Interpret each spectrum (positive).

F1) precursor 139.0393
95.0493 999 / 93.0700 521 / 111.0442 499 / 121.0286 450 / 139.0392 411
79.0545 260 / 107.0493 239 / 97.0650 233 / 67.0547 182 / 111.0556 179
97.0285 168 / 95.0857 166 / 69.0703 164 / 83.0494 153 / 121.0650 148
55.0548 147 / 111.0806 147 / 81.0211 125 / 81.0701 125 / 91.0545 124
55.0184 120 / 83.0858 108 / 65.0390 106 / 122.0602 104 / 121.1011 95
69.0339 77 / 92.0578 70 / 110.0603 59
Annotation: Composition C7H7O3+; not identified further. Retention 0.4 min.
Fragment ions: 55.0184 C3H3O+; 55.0548 C4H7+; 65.0390 C5H5+; 67.0547 C5H7+; 69.0339 C4H5O+; 83.0494 C5H7O+; 95.0493 C6H7O+; 97.0285 C5H5O2+; 111.0442 C6H7O2+; 121.0286 C7H5O2+; 139.0392 C7H7O3+ (precursor)

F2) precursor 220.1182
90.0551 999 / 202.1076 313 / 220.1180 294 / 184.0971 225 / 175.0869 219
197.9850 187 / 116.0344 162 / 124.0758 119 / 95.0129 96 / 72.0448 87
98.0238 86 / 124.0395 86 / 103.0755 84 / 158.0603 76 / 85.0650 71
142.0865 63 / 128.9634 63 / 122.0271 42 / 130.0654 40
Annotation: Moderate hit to pantothenic acid, CC(C)(CO)C(O)C(=O)NCCC(=O)O; C9H17NO5 as [M+H]+. The formula is firmer than the structure. Belongs to Organooxygen compounds. Retention 0.5 min.
Fragment ions: 72.0448 C3H6NO+; 85.0650 C5H9O+; 90.0551 C3H8NO2+; 98.0238 C4H4NO2+; 103.0755 C5H11O2+; 116.0344 C4H6NO3+; 124.0758 C7H10NO+; 142.0865 C7H12NO2+; 184.0971 C9H14NO3+; 202.1076 C9H16NO4+; 220.1180 C9H18NO5+ (precursor)

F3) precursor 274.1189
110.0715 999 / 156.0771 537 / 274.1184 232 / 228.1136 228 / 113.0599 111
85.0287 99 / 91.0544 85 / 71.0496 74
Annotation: Level 2: C14H15N3O3 | [M+H]+ | O=C(Cc1ccccc1)NC(Cc1cnc[nH]1)C(=O)O. Retention 0.7 min.
Fragment ions: 91.0544 C7H7+ benzyl/tropylium; 110.0715 C5H8N3+ histidine immonium; 156.0771 C6H10N3O2+ from *NC(Cc1cnc[nH]1)C(=O)O; 228.1136 C13H14N3O+; 274.1184 C14H16N3O3+ (precursor)

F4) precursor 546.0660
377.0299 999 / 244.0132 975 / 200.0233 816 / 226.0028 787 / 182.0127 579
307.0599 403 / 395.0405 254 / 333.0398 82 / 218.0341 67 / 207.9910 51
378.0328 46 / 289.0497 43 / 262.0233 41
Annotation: Unassigned. Retention 0.6 min.

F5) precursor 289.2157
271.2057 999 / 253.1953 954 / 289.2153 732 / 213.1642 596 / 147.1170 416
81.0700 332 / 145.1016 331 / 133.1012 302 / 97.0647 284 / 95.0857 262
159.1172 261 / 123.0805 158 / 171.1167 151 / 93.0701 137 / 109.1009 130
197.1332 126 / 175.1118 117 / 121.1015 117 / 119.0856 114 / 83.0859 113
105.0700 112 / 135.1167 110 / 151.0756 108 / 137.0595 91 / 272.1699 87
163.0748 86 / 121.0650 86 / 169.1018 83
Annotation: Likely formula C19H28O2 ([M+H]+, ion C19H29O2+). Retention 0.5 min.
Ranked candidates for C19H28O2 [M+H]+: Dehydroepiandrosterone, CC12CCC3C(CC=C4CC(O)CCC43C)C1CCC2=O: 0.12; CC12CCC3C(CCC4=CCC(O)CC43C)C1CCC2=O: 0.07; none of these: 0.81
Fragment ions: 81.0700 C6H9+; 83.0859 C6H11+; 93.0701 C7H9+; 95.0857 C7H11+; 97.0647 C6H9O+; 105.0700 C8H9+; 109.1009 C8H13+; 119.0856 C9H11+; 121.0650 C8H9O+; 121.1015 C9H13+; 123.0805 C8H11O+; 133.1012 C10H13+; 135.1167 C10H15+; 137.0595 C8H9O2+; 145.1016 C11H13+; 147.1170 C11H15+; 151.0756 C9H11O2+; 159.1172 C12H15+; 163.0748 C10H11O2+; 171.1167 C13H15+; 175.1118 C12H15O+; 213.1642 C16H21+; 253.1953 C19H25+; 271.2057 C19H27O+; 289.2153 C19H29O2+ (precursor)

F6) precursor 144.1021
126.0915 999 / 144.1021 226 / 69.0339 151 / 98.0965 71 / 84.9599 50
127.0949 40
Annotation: Composition C7H14NO2+; not identified further. Retention 0.6 min.
Fragment ions: 69.0339 C4H5O+; 98.0965 C6H12N+; 126.0915 C7H12NO+; 144.1021 C7H14NO2+ (precursor)

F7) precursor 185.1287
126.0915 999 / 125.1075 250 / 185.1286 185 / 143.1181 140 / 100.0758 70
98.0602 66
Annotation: Composition C9H17N2O2+; not identified further. Class: Pyrrolidines. Retention 0.6 min.
Fragment ions: 98.0602 C5H8NO+; 100.0758 C5H10NO+; 125.1075 C7H13N2+; 126.0915 C7H12NO+; 143.1181 C7H15N2O+; 185.1286 C9H17N2O2+ (precursor)

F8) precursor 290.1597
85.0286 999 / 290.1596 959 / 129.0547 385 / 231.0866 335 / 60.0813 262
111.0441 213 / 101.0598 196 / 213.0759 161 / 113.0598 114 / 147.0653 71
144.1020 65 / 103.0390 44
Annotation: Lipid CAR 6:1;O2 (C13H23NO6, [M+H]+), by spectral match. Retention 0.6 min.
Fragment ions: 60.0813 C3H10N+; 85.0286 C4H5O2+; 101.0598 C5H9O2+; 103.0390 C4H7O3+; 111.0441 C6H7O2+; 129.0547 C6H9O3+; 144.1020 C7H14NO2+; 213.0759 C10H13O5+; 231.0866 C10H15O6+; 290.1596 C13H24NO6+ (precursor)

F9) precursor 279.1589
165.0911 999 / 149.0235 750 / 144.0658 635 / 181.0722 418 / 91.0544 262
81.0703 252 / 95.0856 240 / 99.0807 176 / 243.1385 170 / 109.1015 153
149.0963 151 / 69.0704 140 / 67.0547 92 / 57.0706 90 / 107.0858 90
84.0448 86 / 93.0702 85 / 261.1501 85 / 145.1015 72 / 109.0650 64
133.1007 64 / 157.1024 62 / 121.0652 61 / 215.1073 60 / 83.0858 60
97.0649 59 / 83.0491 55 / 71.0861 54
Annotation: Likely formula C16H22O4 ([M+H]+, ion C16H23O4+). Retention 0.4 min.
Ranked candidates for C16H22O4 [M+H]+: alpha-Cehc, Cc1c(C)c2c(c(C)c1O)CCC(C)(CCC(=O)O)O2: 0.13; alpha-tocopheronolactone, Cc1c(C)c(O)c(CCC2(C)CCC(=O)O2)c(C)c1O: 0.13; none of these: 0.74
Fragment ions: 57.0706 C4H9+; 67.0547 C5H7+; 69.0704 C5H9+; 71.0861 C5H11+; 81.0703 C6H9+; 83.0491 C5H7O+; 83.0858 C6H11+; 91.0544 C7H7+; 93.0702 C7H9+; 95.0856 C7H11+; 97.0649 C6H9O+; 99.0807 C6H11O+; 107.0858 C8H11+; 109.0650 C7H9O+; 109.1015 C8H13+; 121.0652 C8H9O+; 133.1007 C10H13+; 145.1015 C11H13+; 149.0235 C8H5O3+; 149.0963 C10H13O+; 165.0911 C10H13O2+; 215.1073 C14H15O2+; 243.1385 C16H19O2+; 261.1501 C16H21O3+

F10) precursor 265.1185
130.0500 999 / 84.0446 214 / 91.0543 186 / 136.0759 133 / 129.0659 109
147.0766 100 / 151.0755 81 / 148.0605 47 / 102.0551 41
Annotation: Phenylacetylglutamine, C13H16N2O4, [M+H]+, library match (level 2). SMILES NC(=O)CCC(NC(=O)Cc1ccccc1)C(=O)O. Belongs to Organic acids and derivatives > Carboxylic acids and derivatives. Retention 0.5 min.
Fragment ions: 84.0446 C4H6NO+; 91.0543 C7H7+ benzyl/tropylium; 102.0551 C4H8NO2+; 129.0659 C5H9N2O2+; 130.0500 C5H8NO3+ from *C(CCC(N)=O)C(=O)O; 136.0759 C8H10NO+ from *NC(=O)Cc1ccccc1; 147.0766 C5H11N2O3+ from *NC(CCC(N)=O)C(=O)O

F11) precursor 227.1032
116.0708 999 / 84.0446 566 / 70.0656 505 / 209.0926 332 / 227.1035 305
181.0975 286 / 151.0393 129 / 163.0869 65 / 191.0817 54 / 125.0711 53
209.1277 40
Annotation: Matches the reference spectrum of PyroGlu-Pro. Formula C10H14N2O4, ion [M+H]+, structure O=C1CCC(C(=O)N2CCCC2C(=O)O)N1. Retention 0.6 min.
Fragment ions: 70.0656 C4H8N+ pyrrolinium (proline/pyrrolidine immonium); 84.0446 C4H6NO+ from *C1CCC(=O)N1; 116.0708 C5H10NO2+; 125.0711 C6H9N2O+; 181.0975 C9H13N2O2+; 209.0926 C10H13N2O3+; 227.1035 C10H15N2O4+ (precursor)

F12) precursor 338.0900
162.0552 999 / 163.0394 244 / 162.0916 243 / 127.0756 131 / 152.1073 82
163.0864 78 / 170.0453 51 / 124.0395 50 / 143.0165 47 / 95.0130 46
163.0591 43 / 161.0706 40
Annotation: No confident match or formula. Retention 0.7 min.

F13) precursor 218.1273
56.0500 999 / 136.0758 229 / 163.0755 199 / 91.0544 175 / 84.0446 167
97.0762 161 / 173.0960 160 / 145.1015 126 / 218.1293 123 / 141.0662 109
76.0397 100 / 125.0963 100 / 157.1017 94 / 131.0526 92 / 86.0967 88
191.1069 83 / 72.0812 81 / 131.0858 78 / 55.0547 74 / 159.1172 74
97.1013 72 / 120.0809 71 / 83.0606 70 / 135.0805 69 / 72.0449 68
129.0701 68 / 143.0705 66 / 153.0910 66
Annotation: Noramidopyrine, CNc1c(C)n(C)n(-c2ccccc2)c1=O or a close isomer (C12H15N3O, [M+H]+). Retention 0.3 min.
Ranked candidates for C12H15N3O [M+H]+: Noramidopyrine, CNc1c(C)n(C)n(-c2ccccc2)c1=O: 0.45; none of these: 0.55
Fragment ions: 55.0547 C4H7+; 56.0500 C3H6N+; 72.0449 C3H6NO+; 72.0812 C4H10N+; 83.0606 C4H7N2+; 84.0446 C4H6NO+; 86.0967 C5H12N+; 91.0544 C7H7+; 97.0762 C5H9N2+; 97.1013 C7H13+; 120.0809 C8H10N+; 125.0963 C8H13O+; 129.0701 C10H9+; 131.0858 C10H11+; 135.0805 C9H11O+; 136.0758 C8H10NO+; 145.1015 C11H13+; 218.1293 C12H16N3O+ (precursor)

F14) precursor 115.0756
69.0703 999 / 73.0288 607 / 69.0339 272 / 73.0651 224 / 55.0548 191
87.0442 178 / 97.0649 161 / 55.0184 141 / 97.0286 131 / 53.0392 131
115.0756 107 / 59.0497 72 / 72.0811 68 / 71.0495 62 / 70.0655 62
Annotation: Composition C6H11O2+; not identified further. Retention 0.3 min.
Fragment ions: 53.0392 C4H5+; 55.0184 C3H3O+; 55.0548 C4H7+; 59.0497 C3H7O+; 69.0339 C4H5O+; 69.0703 C5H9+; 71.0495 C4H7O+; 73.0288 C3H5O2+; 73.0651 C4H9O+; 87.0442 C4H7O2+; 97.0649 C6H9O+; 115.0756 C6H11O2+ (precursor)

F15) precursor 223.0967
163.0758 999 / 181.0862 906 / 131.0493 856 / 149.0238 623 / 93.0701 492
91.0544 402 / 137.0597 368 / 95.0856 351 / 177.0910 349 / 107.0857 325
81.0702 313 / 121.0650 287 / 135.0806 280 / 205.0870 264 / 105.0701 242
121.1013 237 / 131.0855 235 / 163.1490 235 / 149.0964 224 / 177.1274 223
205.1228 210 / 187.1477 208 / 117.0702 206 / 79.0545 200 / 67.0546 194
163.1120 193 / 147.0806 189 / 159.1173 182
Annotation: Composition C12H15O4+; not identified further. Possibly formed in the source. Retention 0.5 min.
Fragment ions: 67.0546 C5H7+; 79.0545 C6H7+; 81.0702 C6H9+; 91.0544 C7H7+; 93.0701 C7H9+; 95.0856 C7H11+; 105.0701 C8H9+; 107.0857 C8H11+; 117.0702 C9H9+; 121.0650 C8H9O+; 121.1013 C9H13+; 131.0493 C9H7O+; 131.0855 C10H11+; 135.0806 C9H11O+; 137.0597 C8H9O2+; 147.0806 C10H11O+; 149.0238 C8H5O3+; 149.0964 C10H13O+; 163.0758 C10H11O2+; 177.0910 C11H13O2+; 181.0862 C10H13O3+; 205.0870 C12H13O3+

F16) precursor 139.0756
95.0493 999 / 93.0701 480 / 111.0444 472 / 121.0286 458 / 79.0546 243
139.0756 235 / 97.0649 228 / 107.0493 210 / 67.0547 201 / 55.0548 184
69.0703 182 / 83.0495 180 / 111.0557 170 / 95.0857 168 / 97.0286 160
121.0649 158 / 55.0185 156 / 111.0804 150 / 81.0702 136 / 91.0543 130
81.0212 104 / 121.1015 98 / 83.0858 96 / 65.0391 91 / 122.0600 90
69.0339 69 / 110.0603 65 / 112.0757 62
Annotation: Composition C8H11O2+; not identified further. Retention 0.3 min.
Fragment ions: 55.0185 C3H3O+; 55.0548 C4H7+; 65.0391 C5H5+; 67.0547 C5H7+; 69.0339 C4H5O+; 69.0703 C5H9+; 79.0546 C6H7+; 81.0702 C6H9+; 83.0495 C5H7O+; 83.0858 C6H11+; 91.0543 C7H7+; 93.0701 C7H9+; 95.0493 C6H7O+; 95.0857 C7H11+; 97.0286 C5H5O2+; 97.0649 C6H9O+; 107.0493 C7H7O+; 111.0444 C6H7O2+; 111.0804 C7H11O+; 121.0649 C8H9O+; 139.0756 C8H11O2+ (precursor)

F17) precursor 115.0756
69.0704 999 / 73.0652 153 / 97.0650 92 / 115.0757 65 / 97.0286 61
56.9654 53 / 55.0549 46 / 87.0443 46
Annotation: Likely formula C6H10O2 ([M+H]+, ion C6H11O2+). Class: Lactones. Retention 0.7 min.
Fragment ions: 55.0549 C4H7+; 69.0704 C5H9+; 73.0652 C4H9O+; 87.0443 C4H7O2+; 97.0650 C6H9O+; 115.0757 C6H11O2+ (precursor)

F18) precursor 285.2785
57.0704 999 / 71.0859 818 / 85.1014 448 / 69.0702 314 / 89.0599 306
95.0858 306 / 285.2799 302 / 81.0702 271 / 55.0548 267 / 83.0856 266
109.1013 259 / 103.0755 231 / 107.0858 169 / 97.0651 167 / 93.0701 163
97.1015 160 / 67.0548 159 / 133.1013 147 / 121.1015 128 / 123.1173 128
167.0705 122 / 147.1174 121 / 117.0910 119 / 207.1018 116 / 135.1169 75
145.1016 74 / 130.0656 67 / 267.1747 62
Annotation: Composition C18H37O2+; not identified further. Class: Fatty Acyls. Retention 0.3 min.
Fragment ions: 55.0548 C4H7+; 57.0704 C4H9+; 67.0548 C5H7+; 69.0702 C5H9+; 71.0859 C5H11+; 81.0702 C6H9+; 83.0856 C6H11+; 85.1014 C6H13+; 93.0701 C7H9+; 95.0858 C7H11+; 97.0651 C6H9O+; 97.1015 C7H13+; 103.0755 C5H11O2+; 107.0858 C8H11+; 109.1013 C8H13+; 117.0910 C6H13O2+; 121.1015 C9H13+; 123.1173 C9H15+; 135.1169 C10H15+; 285.2799 C18H37O2+ (precursor)

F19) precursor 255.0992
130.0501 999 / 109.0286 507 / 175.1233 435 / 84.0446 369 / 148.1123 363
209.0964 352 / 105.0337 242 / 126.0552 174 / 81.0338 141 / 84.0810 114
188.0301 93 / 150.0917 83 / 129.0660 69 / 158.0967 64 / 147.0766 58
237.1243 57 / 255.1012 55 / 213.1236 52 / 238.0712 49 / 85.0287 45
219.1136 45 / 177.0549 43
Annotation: Composition C11H15N2O5+; not identified further. Class: Carboxylic acids and derivatives. Retention 0.7 min.
Fragment ions: 81.0338 C5H5O+; 84.0446 C4H6NO+; 84.0810 C5H10N+; 85.0287 C4H5O2+; 105.0337 C7H5O+; 109.0286 C6H5O2+; 126.0552 C6H8NO2+; 129.0660 C5H9N2O2+; 130.0501 C5H8NO3+; 147.0766 C5H11N2O3+; 148.1123 C10H14N+; 150.0917 C9H12NO+; 177.0549 C10H9O3+; 238.0712 C11H12NO5+

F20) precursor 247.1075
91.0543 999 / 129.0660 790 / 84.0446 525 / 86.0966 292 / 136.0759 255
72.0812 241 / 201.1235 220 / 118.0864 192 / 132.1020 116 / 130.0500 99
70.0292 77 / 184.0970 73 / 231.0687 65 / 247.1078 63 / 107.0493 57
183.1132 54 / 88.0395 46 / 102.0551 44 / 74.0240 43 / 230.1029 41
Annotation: Tentative: Antineoplaston A10 (C13H14N2O3, [M+H]+), O=C1CCC(NC(=O)Cc2ccccc2)C(=O)N1, or a close isomer. Compound class: Organic acids and derivatives / Carboxylic acids and derivatives. Retention 0.6 min.
Fragment ions: 84.0446 C4H6NO+; 91.0543 C7H7+; 129.0660 C5H9N2O2+; 136.0759 C8H10NO+; 247.1078 C13H15N2O3+ (precursor)

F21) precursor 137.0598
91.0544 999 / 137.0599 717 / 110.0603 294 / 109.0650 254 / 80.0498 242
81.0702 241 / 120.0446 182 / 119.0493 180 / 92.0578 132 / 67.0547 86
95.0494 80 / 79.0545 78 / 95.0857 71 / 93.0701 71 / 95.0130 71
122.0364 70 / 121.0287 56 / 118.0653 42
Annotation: Likely formula C8H8O2 ([M+H]+, ion C8H9O2+). Retention 0.7 min.
Ranked candidates for C8H8O2 [M+H]+: 4-ethylcyclohexa-3,5-diene-1,2-dione, CCC1=CC(=O)C(=O)C=C1: 0.05; 3-ethylcyclohexa-3,5-diene-1,2-dione, CCC1=CC=CC(=O)C1=O: 0.05; 2,6-Dimethylbenzoquinone, CC1=CC(=O)C=C(C)C1=O: 0.04; none of these: 0.86
Fragment ions: 67.0547 C5H7+; 79.0545 C6H7+; 81.0702 C6H9+; 91.0544 C7H7+; 93.0701 C7H9+; 95.0130 C5H3O2+; 95.0494 C6H7O+; 109.0650 C7H9O+; 119.0493 C8H7O+; 121.0287 C7H5O2+; 137.0599 C8H9O2+ (precursor)

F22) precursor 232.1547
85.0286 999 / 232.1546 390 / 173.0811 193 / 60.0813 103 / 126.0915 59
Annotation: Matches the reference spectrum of CAR 4:0: C11H22NO4, ion [M]+. The spectrum gives chain length, not branching or attachment site. (acylcarnitine). Retention 0.6 min.
Fragment ions: 60.0813 C3H10N+; 85.0286 C4H5O2+; 173.0811 C8H13O4+; 232.1546 C11H22NO4+ (precursor)

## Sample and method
Organism: Homo sapiens
Acquired on: Q Exactive
Preparation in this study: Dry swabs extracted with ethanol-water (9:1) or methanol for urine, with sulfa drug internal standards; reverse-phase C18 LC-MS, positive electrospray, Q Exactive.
This injection: clinical group: healthy; extract: methanol; material: urine; method: C18 positive ESI, Q Exactive
Project: Amerindians UrbanizationGradient
